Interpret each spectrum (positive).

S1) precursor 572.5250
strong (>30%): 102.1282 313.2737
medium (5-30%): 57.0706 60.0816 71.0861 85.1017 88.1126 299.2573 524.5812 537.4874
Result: Composition C34H70NO5+; not identified further. Class: Glycerolipids. RT = 22.1 min Collision energy 30.
Assigned peaks: 57.0706 C4H9+; 71.0861 C5H11+; 85.1017 C6H13+; 299.2573 C18H35O3+; 313.2737 C19H37O3+; 537.4874 C34H65O4+ (loss of H2O + NH3)

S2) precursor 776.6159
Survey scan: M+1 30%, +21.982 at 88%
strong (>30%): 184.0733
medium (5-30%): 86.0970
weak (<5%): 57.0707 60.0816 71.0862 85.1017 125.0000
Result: Lipid: PC 35:0 (C43H86NO8P, [M+H]+). Only the total of carbons and double bonds is known. RT = 22.2 min Collision energy 30.
Assigned peaks: 86.0970 C5H12N+; 184.0733 C5H15NO4P+

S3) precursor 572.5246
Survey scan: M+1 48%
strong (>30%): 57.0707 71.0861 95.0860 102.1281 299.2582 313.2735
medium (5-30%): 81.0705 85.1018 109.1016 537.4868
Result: Composition C34H70NO5+; not identified further. Class: Glycerolipids. RT = 21.5 min Collision energy 30.
Assigned peaks: 57.0707 C4H9+; 71.0861 C5H11+; 81.0705 C6H9+; 85.1018 C6H13+; 95.0860 C7H11+; 109.1016 C8H13+; 299.2582 C18H35O3+; 313.2735 C19H37O3+; 537.4868 C34H65O4+ (loss of H2O + NH3)

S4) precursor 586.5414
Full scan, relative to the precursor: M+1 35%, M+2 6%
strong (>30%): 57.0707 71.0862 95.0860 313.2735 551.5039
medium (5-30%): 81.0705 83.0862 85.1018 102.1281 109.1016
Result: Composition C35H72NO5+; not identified further. Class: Glycerolipids. RT = 22.4 min Collision energy 30.
Assigned peaks: 57.0707 C4H9+; 71.0862 C5H11+; 81.0705 C6H9+; 83.0862 C6H11+; 85.1018 C6H13+; 95.0860 C7H11+; 109.1016 C8H13+; 313.2735 C19H37O3+; 551.5039 C35H67O4+ (loss of H2O + NH3)

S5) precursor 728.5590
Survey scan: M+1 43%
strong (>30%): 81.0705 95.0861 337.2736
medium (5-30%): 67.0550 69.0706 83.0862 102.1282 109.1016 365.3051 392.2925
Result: Composition C41H79NO7P+; not identified further. Class: Glycerophospholipids. RT = 21.7 min Collision energy 30.
Assigned peaks: 67.0550 C5H7+; 69.0706 C5H9+; 81.0705 C6H9+; 83.0862 C6H11+; 95.0861 C7H11+; 102.1282 C6H16N+; 109.1016 C8H13+; 337.2736 C21H37O3+; 365.3051 C23H41O3+; 392.2925 C20H43NO4P+

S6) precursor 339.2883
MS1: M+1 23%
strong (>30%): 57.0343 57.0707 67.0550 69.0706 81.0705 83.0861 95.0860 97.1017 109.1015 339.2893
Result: Composition C21H39O3+; not identified further. Class: Glycerolipids. RT = 22.6 min Collision energy 30.
Assigned peaks: 57.0343 C3H5O+; 57.0707 C4H9+; 67.0550 C5H7+; 69.0706 C5H9+; 81.0705 C6H9+; 83.0861 C6H11+; 95.0860 C7H11+; 97.1017 C7H13+; 109.1015 C8H13+; 339.2893 C21H39O3+ (precursor)

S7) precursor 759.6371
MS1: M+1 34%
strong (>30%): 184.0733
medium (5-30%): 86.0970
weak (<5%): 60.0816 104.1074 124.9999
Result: Fragments are those of a sphingomyelin. Mass fits SM 38:1;O2, C43H87N2O6P, as [M+H]+. Sum composition; the individual chains are not resolved. RT = 22.2 min Collision energy 30.
Assigned peaks: 86.0970 C5H12N+; 184.0733 C5H15NO4P+

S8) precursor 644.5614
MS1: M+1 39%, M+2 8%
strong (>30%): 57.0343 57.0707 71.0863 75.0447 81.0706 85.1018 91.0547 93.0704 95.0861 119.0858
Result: Composition C41H74NO4+; not identified further. Class: Glycerolipids. RT = 21.5 min Collision energy 30.
Assigned peaks: 57.0343 C3H5O+; 57.0707 C4H9+; 71.0863 C5H11+; 75.0447 C3H7O2+; 81.0706 C6H9+; 85.1018 C6H13+; 91.0547 C7H7+; 93.0704 C7H9+; 95.0861 C7H11+; 119.0858 C9H11+

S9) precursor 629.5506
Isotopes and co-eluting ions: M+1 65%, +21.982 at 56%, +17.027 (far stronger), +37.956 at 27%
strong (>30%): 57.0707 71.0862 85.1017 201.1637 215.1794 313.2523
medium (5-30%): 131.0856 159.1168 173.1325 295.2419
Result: Composition C41H73O4+; not identified further. Class: Glycerolipids. RT = 22.2 min Collision energy 30.
Assigned peaks: 57.0707 C4H9+; 71.0862 C5H11+; 85.1017 C6H13+; 131.0856 C10H11+; 159.1168 C12H15+; 173.1325 C13H17+; 201.1637 C15H21+; 215.1794 C16H23+; 295.2419 C22H31+; 313.2523 C22H33O+

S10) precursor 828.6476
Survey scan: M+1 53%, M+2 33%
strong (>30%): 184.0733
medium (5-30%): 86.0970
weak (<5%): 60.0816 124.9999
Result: Tentative composition C47H91NO8P+. RT = 22.3 min Collision energy 30.
Assigned peaks: 86.0970 C5H12N+; 184.0733 C5H15NO4P+

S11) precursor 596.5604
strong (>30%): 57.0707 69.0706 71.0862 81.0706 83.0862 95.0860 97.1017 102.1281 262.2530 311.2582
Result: Composition C37H74NO4+; not identified further. Class: Glycerolipids. RT = 22.4 min Collision energy 30.
Assigned peaks: 57.0707 C4H9+; 69.0706 C5H9+; 71.0862 C5H11+; 81.0706 C6H9+; 83.0862 C6H11+; 95.0860 C7H11+; 97.1017 C7H13+; 262.2530 C18H32N+; 311.2582 C19H35O3+

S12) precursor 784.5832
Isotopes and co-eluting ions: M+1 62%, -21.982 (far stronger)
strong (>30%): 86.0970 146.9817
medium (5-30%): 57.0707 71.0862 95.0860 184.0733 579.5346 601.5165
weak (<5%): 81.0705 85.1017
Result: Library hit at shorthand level: PC 34:0 | C42H84NO8P | [M+Na]+. Only the total of carbons and double bonds is known. Class: phosphatidylcholine. RT = 22.0 min Collision energy 30.
Assigned peaks: 71.0862 C5H11+; 81.0705 C6H9+; 85.1017 C6H13+; 86.0970 C5H12N+; 95.0860 C7H11+; 146.9817 C2H5NaO4P+; 601.5165 C37H70NaO4+

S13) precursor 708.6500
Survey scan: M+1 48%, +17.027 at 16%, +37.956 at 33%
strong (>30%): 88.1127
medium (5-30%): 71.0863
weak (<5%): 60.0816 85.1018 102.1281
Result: Tentative composition C44H86NO5+. RT = 22.5 min Collision energy 30.
Assigned peaks: 71.0863 C5H11+; 88.1127 C5H14N+

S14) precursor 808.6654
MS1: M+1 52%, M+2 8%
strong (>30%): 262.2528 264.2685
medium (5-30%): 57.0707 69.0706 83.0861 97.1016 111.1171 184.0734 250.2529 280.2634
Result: HexCer 42:3;O2, C48H89NO8, [M+H]+; hexosylceramide by its class-specific fragments. RT = 22.2 min Collision energy 30.
Assigned peaks: 57.0707 C4H9+; 69.0706 C5H9+; 83.0861 C6H11+; 97.1016 C7H13+; 111.1171 C8H15+; 250.2529 C17H32N+; 262.2528 C18H32N+; 264.2685 C18H34N+; 280.2634 C18H34NO+

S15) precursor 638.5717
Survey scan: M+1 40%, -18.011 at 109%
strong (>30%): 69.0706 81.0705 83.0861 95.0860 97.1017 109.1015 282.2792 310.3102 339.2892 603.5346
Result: Composition C39H76NO5+; not identified further. Class: Glycerolipids. RT = 22.3 min Collision energy 30.
Assigned peaks: 69.0706 C5H9+; 81.0705 C6H9+; 83.0861 C6H11+; 95.0860 C7H11+; 97.1017 C7H13+; 109.1015 C8H13+; 282.2792 C18H36NO+; 310.3102 C20H40NO+; 339.2892 C21H39O3+; 603.5346 C39H71O4+ (loss of H2O + NH3)

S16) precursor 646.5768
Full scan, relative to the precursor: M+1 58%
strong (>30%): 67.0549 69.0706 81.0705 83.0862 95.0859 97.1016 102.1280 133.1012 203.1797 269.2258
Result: Composition C41H76NO4+; not identified further. Class: Glycerolipids. RT = 22.0 min Collision energy 30.
Assigned peaks: 67.0549 C5H7+; 69.0706 C5H9+; 81.0705 C6H9+; 83.0862 C6H11+; 95.0859 C7H11+; 97.1016 C7H13+; 133.1012 C10H13+; 203.1797 C15H23+; 269.2258 C20H29+

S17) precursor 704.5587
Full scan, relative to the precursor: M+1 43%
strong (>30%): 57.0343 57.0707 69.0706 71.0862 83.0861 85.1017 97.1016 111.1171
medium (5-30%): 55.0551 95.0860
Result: Lipid PE O-34:1 (C39H78NO7P, [M+H]+); chains and positions are not fixed. RT = 21.5 min Collision energy 30.
Assigned peaks: 55.0551 C4H7+; 57.0343 C3H5O+; 57.0707 C4H9+; 69.0706 C5H9+; 71.0862 C5H11+; 83.0861 C6H11+; 85.1017 C6H13+; 95.0860 C7H11+; 97.1016 C7H13+; 111.1171 C8H15+

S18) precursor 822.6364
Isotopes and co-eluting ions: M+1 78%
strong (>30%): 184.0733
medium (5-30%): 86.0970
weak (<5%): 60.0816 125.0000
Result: Likely formula C48H88NO7P ([M+H]+, ion C48H89NO7P+). Class: Glycerophospholipids. RT = 21.6 min Collision energy 30.
Assigned peaks: 86.0970 C5H12N+; 184.0733 C5H15NO4P+

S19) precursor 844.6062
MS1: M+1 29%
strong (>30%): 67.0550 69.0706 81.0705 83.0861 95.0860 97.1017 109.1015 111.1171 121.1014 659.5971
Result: phosphatidylserine; PS 40:2; C46H86NO10P; [M+H]+. Only the total of carbons and double bonds is known. RT = 22.3 min Collision energy 30.
Assigned peaks: 67.0550 C5H7+; 69.0706 C5H9+; 81.0705 C6H9+; 83.0861 C6H11+; 95.0860 C7H11+; 97.1017 C7H13+; 109.1015 C8H13+; 111.1171 C8H15+; 121.1014 C9H13+; 659.5971 C43H79O4+

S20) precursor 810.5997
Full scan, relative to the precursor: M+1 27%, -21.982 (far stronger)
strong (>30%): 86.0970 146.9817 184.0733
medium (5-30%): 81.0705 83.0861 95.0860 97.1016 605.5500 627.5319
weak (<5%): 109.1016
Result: Composition C44H86NNaO8P+; not identified further. Class: Glycerophospholipids. This ion alone may not settle the call. RT = 21.6 min Collision energy 30.
Assigned peaks: 81.0705 C6H9+; 83.0861 C6H11+; 86.0970 C5H12N+; 95.0860 C7H11+; 97.1016 C7H13+; 109.1016 C8H13+; 146.9817 C2H5NaO4P+; 627.5319 C39H72NaO4+

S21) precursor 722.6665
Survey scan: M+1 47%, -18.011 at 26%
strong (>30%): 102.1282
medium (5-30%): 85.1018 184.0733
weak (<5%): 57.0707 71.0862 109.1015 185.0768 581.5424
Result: The ion is best explained as C45H88NO5+. RT = 22.3 min Collision energy 30.
Assigned peaks: 85.1018 C6H13+; 184.0733 C9H12O4+•

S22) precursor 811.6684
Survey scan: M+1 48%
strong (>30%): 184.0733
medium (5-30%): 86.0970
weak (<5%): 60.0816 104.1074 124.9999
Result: Level 3: SM 42:3;O2 | C47H91N2O6P | [M+H]+. RT = 22.3 min Collision energy 30.
Assigned peaks: 86.0970 C5H12N+; 184.0733 C5H15NO4P+

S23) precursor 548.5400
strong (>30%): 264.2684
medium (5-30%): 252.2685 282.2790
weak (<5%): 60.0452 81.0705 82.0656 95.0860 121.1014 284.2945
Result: Head-group and chain ions give ceramide: Cer 18:1;O2/18:0, C36H71NO3, [M+H-H2O]+. Double-bond positions are not determined. RT = 21.8 min Collision energy 30.
Assigned peaks: 252.2685 C17H34N+; 264.2684 C18H34N+; 282.2790 C18H36NO+

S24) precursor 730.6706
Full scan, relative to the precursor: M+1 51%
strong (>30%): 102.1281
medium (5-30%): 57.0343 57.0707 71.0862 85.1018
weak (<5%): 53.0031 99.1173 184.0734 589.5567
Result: Formula only (level 4): ion C47H88NO4+; adduct uncertain. RT = 22.1 min Collision energy 30.
Assigned peaks: 57.0343 C3H5O+; 57.0707 C4H9+; 71.0862 C5H11+; 85.1018 C6H13+

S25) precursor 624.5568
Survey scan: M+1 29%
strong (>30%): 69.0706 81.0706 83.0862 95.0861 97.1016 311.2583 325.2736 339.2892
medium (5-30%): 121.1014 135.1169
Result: Composition C38H74NO5+; not identified further. Class: Glycerolipids. RT = 21.6 min Collision energy 30.
Assigned peaks: 69.0706 C5H9+; 81.0706 C6H9+; 83.0862 C6H11+; 95.0861 C7H11+; 97.1016 C7H13+; 121.1014 C9H13+; 135.1169 C10H15+; 311.2583 C19H35O3+; 325.2736 C20H37O3+; 339.2892 C21H39O3+

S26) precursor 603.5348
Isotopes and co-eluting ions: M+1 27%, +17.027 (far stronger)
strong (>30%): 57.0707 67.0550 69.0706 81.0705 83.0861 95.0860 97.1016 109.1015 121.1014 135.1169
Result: Likely formula C39H72O5 ([M+H-H2O]+, ion C39H71O4+). Class: Glycerolipids. RT = 22.3 min Collision energy 30.
Assigned peaks: 57.0707 C4H9+; 67.0550 C5H7+; 69.0706 C5H9+; 81.0705 C6H9+; 83.0861 C6H11+; 95.0860 C7H11+; 97.1016 C7H13+; 109.1015 C8H13+; 121.1014 C9H13+; 135.1169 C10H15+

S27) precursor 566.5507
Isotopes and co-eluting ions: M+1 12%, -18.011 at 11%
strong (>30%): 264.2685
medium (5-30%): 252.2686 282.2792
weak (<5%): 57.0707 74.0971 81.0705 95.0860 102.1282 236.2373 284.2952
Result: Level 3: Cer 18:1;O2/18:0 | C36H71NO3 | [M+H]+. RT = 21.7 min Collision energy 30.
Assigned peaks: 252.2686 C17H34N+; 264.2685 C18H34N+; 282.2792 C18H36NO+

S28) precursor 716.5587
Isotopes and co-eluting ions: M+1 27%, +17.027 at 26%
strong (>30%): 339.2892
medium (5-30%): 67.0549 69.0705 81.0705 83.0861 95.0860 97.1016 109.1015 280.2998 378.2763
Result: Composition C40H79NO7P+; not identified further. Class: Glycerophospholipids. RT = 21.8 min Collision energy 30.
Assigned peaks: 67.0549 C5H7+; 69.0705 C5H9+; 81.0705 C6H9+; 83.0861 C6H11+; 95.0860 C7H11+; 97.1016 C7H13+; 109.1015 C8H13+; 280.2998 C19H38N+; 339.2892 C21H39O3+; 378.2763 C19H41NO4P+

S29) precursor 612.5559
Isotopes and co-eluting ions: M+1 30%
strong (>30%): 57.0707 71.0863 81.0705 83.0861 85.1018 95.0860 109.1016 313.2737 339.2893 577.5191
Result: Composition C37H74NO5+; not identified further. Class: Glycerolipids. RT = 22.3 min Collision energy 30.
Assigned peaks: 57.0707 C4H9+; 71.0863 C5H11+; 81.0705 C6H9+; 83.0861 C6H11+; 85.1018 C6H13+; 95.0860 C7H11+; 109.1016 C8H13+; 313.2737 C19H37O3+; 339.2893 C21H39O3+; 577.5191 C37H69O4+ (loss of H2O + NH3)

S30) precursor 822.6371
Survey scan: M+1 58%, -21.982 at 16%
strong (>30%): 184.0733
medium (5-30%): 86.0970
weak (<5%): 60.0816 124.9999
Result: Likely formula C48H88NO7P ([M+H]+, ion C48H89NO7P+). Class: Glycerophospholipids. RT = 22.5 min Collision energy 30.
Assigned peaks: 86.0970 C5H12N+; 184.0733 C5H15NO4P+

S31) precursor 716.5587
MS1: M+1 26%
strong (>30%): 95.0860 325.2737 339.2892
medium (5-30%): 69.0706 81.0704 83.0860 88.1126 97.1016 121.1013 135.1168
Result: Composition C40H79NO7P+; not identified further. Class: Glycerophospholipids. RT = 22.3 min Collision energy 30.
Assigned peaks: 69.0706 C5H9+; 81.0704 C6H9+; 83.0860 C6H11+; 88.1126 C5H14N+; 95.0860 C7H11+; 97.1016 C7H13+; 121.1013 C9H13+; 135.1168 C10H15+; 325.2737 C20H37O3+; 339.2892 C21H39O3+

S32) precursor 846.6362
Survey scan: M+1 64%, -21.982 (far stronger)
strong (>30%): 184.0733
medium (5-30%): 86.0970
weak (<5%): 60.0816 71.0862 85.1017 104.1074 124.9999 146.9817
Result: Likely formula C50H88NO7P ([M+H]+, ion C50H89NO7P+). Class: Glycerophospholipids. RT = 21.9 min Collision energy 30.
Assigned peaks: 86.0970 C5H12N+; 184.0733 C5H15NO4P+

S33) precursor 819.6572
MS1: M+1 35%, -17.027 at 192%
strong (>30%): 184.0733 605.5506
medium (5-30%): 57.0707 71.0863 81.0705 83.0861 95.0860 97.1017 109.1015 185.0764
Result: Likely formula C45H88NO8P ([M+NH4]+, ion C45H92N2O8P+). RT = 22.3 min Collision energy 30.
Assigned peaks: 57.0707 C4H9+; 71.0863 C5H11+; 81.0705 C6H9+; 83.0861 C6H11+; 95.0860 C7H11+; 97.1017 C7H13+; 109.1015 C8H13+; 184.0733 C5H15NO4P+; 605.5506 C39H73O4+

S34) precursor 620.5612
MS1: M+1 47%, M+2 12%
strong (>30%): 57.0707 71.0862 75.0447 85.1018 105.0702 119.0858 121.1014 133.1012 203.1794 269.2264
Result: Composition C39H74NO4+; not identified further. Class: Glycerolipids. RT = 22.2 min Collision energy 30.
Assigned peaks: 57.0707 C4H9+; 71.0862 C5H11+; 75.0447 C3H7O2+; 85.1018 C6H13+; 105.0702 C8H9+; 119.0858 C9H11+; 121.1014 C9H13+; 133.1012 C10H13+; 203.1794 C15H23+; 269.2264 C20H29+

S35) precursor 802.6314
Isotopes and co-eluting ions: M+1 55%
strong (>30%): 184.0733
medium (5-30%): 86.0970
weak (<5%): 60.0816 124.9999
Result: Lipid PC 37:1 (C45H88NO8P, [M+H]+); chains and positions are not fixed. RT = 22.1 min Collision energy 30.
Assigned peaks: 86.0970 C5H12N+; 184.0733 C5H15NO4P+

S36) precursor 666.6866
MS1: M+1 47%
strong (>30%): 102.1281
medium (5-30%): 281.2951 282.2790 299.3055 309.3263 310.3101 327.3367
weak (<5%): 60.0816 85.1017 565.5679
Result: Formula only (level 4): ion C42H88N3O2+; adduct uncertain. RT = 22.1 min Collision energy 30.
Assigned peaks: 60.0816 C3H10N+; 102.1281 C6H16N+; 281.2951 C18H37N2+; 282.2790 C18H36NO+; 299.3055 C18H39N2O+; 309.3263 C20H41N2+; 310.3101 C20H40NO+; 327.3367 C20H43N2O+

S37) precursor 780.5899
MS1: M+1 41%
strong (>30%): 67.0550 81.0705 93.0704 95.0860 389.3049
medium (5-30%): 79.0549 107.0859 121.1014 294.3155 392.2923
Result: Composition C45H83NO7P+; not identified further. Class: Glycerophospholipids. RT = 22.5 min Collision energy 30.
Assigned peaks: 67.0550 C5H7+; 79.0549 C6H7+; 81.0705 C6H9+; 93.0704 C7H9+; 95.0860 C7H11+; 107.0859 C8H11+; 121.1014 C9H13+; 294.3155 C20H40N+; 389.3049 C25H41O3+; 392.2923 C20H43NO4P+

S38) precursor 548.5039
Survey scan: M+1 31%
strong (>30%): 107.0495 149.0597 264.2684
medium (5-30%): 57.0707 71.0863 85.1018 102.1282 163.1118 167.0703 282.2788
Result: [M+H]+ of Cer 18:1;O2/17:2, C35H65NO3 (rule-based lipid annotation). Double-bond positions are not determined. RT = 21.6 min Collision energy 30.
Assigned peaks: 57.0707 C4H9+; 71.0863 C5H11+; 85.1018 C6H13+; 102.1282 C6H16N+; 107.0495 C7H7O+; 149.0597 C9H9O2+; 163.1118 C11H15O+; 167.0703 C9H11O3+; 264.2684 C18H34N+; 282.2788 C18H36NO+

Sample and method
Sample origin: Homo sapiens
MS platform: Thermo Q Exactive Orbitrap
Study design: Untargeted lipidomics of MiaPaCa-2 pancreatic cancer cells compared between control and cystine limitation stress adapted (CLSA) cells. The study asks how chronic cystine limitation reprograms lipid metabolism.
Strain: MiaPaCa-2
Material: pancreatic cancer cells
Extract: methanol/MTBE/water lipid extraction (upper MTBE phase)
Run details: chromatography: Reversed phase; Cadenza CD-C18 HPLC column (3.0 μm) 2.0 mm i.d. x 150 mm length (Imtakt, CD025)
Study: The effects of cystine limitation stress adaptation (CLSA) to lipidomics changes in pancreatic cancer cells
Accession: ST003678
